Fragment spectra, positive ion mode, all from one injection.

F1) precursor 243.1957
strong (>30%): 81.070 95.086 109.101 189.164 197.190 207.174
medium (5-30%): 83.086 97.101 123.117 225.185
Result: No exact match. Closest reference: 8-hydroxy-8-(3-octyloxiran-2-yl)octanoic acid, CCCCCCCCC1OC1C(O)CCCCCCC(=O)O ([M+H-H2O]+ 297.2424), shifted by -54.0470 (-C4H6). (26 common, 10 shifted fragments) Ion formula C14H27O3+. Treat the relationship as a lead only. tR 5.1 min.
Fragment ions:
  225.185 C14H25O2+
  207.174 C14H23O+
  197.190 C13H25O+
  189.164 C14H21+
  123.117 C9H15+
  109.101 C8H13+
  97.101 C7H13+
  95.086 C7H11+
  83.086 C6H11+
  81.070 C6H9+

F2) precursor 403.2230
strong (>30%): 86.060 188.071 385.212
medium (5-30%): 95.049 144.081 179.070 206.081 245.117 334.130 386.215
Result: Best ion formula, uncertain: C22H31N2O5+. Estimated probability 0.78. tR 5.0 min.
Fragment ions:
  385.212 C22H29N2O4+
  245.117 C15H17O3+
  206.081 C11H12NO3+
  188.071 C11H10NO2+
  179.070 C10H11O3+
  144.081 C10H10N+
  95.049 C6H7O+
  86.060 C4H8NO+

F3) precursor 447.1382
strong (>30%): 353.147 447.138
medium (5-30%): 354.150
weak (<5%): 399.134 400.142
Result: Ion C20H28N2NaO4S2+, likely [M+Na]+ of C20H28N2O4S2; structure open. Likely class: Carboxylic acids and derivatives. Estimated probability 0.98. tR 4.9 min.
Fragment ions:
  447.138 C20H28N2NaO4S2+ (precursor)
  399.134 C19H24N2NaO4S+
  353.147 C18H22N2NaO4+
Structure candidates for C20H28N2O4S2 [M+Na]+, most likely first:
  6% CC=C(COc1ccc(CC2(SC)C(=O)N(C)C(SC)C(=O)N2C)cc1)OC
  4% CSC1C(=O)N(C)C(Cc2ccc(OC=CC(C)CO)cc2)(SC)C(=O)N1C
  90% other

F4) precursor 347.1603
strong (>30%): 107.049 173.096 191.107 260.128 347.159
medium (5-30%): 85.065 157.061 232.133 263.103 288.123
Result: Ion formula C18H23N2O5+; adduct and structure open. Estimated probability 1.00. tR 4.9 min.
Fragment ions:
  347.159 C18H23N2O5+ (precursor)
  288.123 C16H18NO4+
  263.103 C13H15N2O4+
  260.128 C15H18NO3+
  232.133 C14H18NO2+
  191.107 C12H15O2+
  173.096 C12H13O+
  157.061 C6H9N2O3+
  107.049 C7H7O+
  85.065 C5H9O+

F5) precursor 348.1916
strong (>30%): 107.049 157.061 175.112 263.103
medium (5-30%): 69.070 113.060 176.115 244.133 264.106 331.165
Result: Formula C18H25N3O4 ([M+H]+), rings plus double bonds: 8. No structure assigned. tR 5.1 min.
Fragment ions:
  331.165 C18H23N2O4+
  263.103 C13H15N2O4+
  244.133 C15H18NO2+
  175.112 C12H15O+
  157.061 C6H9N2O3+
  113.060 C6H9O2+
  107.049 C7H7O+
  69.070 C5H9+

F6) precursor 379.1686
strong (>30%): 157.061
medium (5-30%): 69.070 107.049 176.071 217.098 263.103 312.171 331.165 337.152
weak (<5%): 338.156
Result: Ion formula C19H27N2O4S+; adduct and structure open. Another ion of the same compound would help confirm this. Estimated probability 0.93. tR 5.1 min.
Fragment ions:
  331.165 C18H23N2O4+
  263.103 C13H15N2O4+
  217.098 C12H13N2O2+
  176.071 C10H10NO2+
  157.061 C6H9N2O3+
  107.049 C7H7O+
  69.070 C5H9+

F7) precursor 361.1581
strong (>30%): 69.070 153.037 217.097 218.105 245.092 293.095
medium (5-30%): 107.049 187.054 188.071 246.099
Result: [M+H]+ of Fusaperazine E (C19H24N2O3S); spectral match. CSC1C(=O)N(C)C(=Cc2ccc(OCC=C(C)C)cc2)C(=O)N1C. Belongs to Organic acids and derivatives > Carboxylic acids and derivatives. tR 5.0 min.
Fragment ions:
  293.095 C14H17N2O3S+
  245.092 C13H13N2O3+
  218.105 C12H14N2O2+•
  217.097 C12H13N2O2+
  188.071 C11H10NO2+
  153.037 C8H9OS+
  107.049 C7H7O+
  69.070 C5H9+

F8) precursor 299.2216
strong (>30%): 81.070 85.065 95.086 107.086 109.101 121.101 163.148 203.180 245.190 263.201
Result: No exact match. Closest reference: FA 18:2;O3 ([M+H-H2O]+ 311.2217), shifted by -12.0000 (-C). 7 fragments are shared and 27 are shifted. That gives C17H31O4+. The scaffold is a hypothesis. tR 4.9 min.
Fragment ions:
  263.201 C17H27O2+
  245.190 C17H25O+
  121.101 C9H13+
  109.101 C8H13+
  107.086 C8H11+
  95.086 C7H11+
  85.065 C5H9O+
  81.070 C6H9+

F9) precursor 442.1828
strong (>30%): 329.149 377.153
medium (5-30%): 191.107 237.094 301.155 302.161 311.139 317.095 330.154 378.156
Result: Ion C20H32N3O4S2+, likely [M+NH4]+ of C20H28N2O4S2; structure open. Likely class: Carboxylic acids and derivatives. Another ion of the same compound would help confirm this. Estimated probability 0.92. tR 4.9 min.
Fragment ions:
  377.153 C19H25N2O4S+
  301.155 C17H21N2O3+
  237.094 C13H17O2S+
  191.107 C12H15O2+

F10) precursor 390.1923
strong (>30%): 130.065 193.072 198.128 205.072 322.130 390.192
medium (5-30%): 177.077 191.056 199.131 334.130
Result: Tentative: Roquefortine C (C22H23N5O2, [M+H]+), C1(=Cc2cnc[nH]2)N=C(O)C2CC3(C(C)(C)C=C)c4ccccc4NC3N2C1=O, or a close isomer. Compound class: Organoheterocyclic compounds / Indoles and derivatives. tR 4.9 min.
Fragment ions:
  390.192 C22H24N5O2+ (precursor)
  334.130 C18H16N5O2+
  322.130 C17H16N5O2+
  205.072 C9H9N4O2+
  198.128 C14H16N+
  193.072 C8H9N4O2+
  191.056 C8H7N4O2+
  130.065 C9H8N+

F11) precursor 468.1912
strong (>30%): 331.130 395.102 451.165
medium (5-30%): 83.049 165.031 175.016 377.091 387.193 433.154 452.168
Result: C24H32NNaO5P+ fits the precursor and fragments; [M+Na]+ of C24H32NO5P. Structure not assigned. tR 5.0 min.
Fragment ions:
  451.165 C24H29NaO5P+
  395.102 C20H21NaO5P+
  83.049 C5H7O+

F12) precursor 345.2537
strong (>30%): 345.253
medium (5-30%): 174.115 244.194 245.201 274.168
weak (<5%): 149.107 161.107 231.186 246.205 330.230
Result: Ion C21H33N2O2+, likely [M+H]+ of C21H32N2O2; structure open. Estimated probability 0.76. tR 5.1 min.
Fragment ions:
  345.253 C21H33N2O2+ (precursor)
  330.230 C20H30N2O2+•
  274.168 C16H22N2O2+•
  245.201 C16H25N2+
  244.194 C16H24N2+•
  231.186 C15H23N2+
  174.115 C11H14N2+•
  161.107 C10H13N2+
  149.107 C9H13N2+

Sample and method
Organism listed for the study: Alternaria
MS platform: Q Exactive
Study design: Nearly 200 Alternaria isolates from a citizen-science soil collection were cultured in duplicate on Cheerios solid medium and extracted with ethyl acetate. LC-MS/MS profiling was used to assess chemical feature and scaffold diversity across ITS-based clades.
Material: fungal culture extract
Extract: ethyl acetate
Method: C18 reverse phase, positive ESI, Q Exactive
Time: 3 weeks
Project: Chemical and Genetic Fungal Diversity
Keywords: LCMS, ALTERNARIA
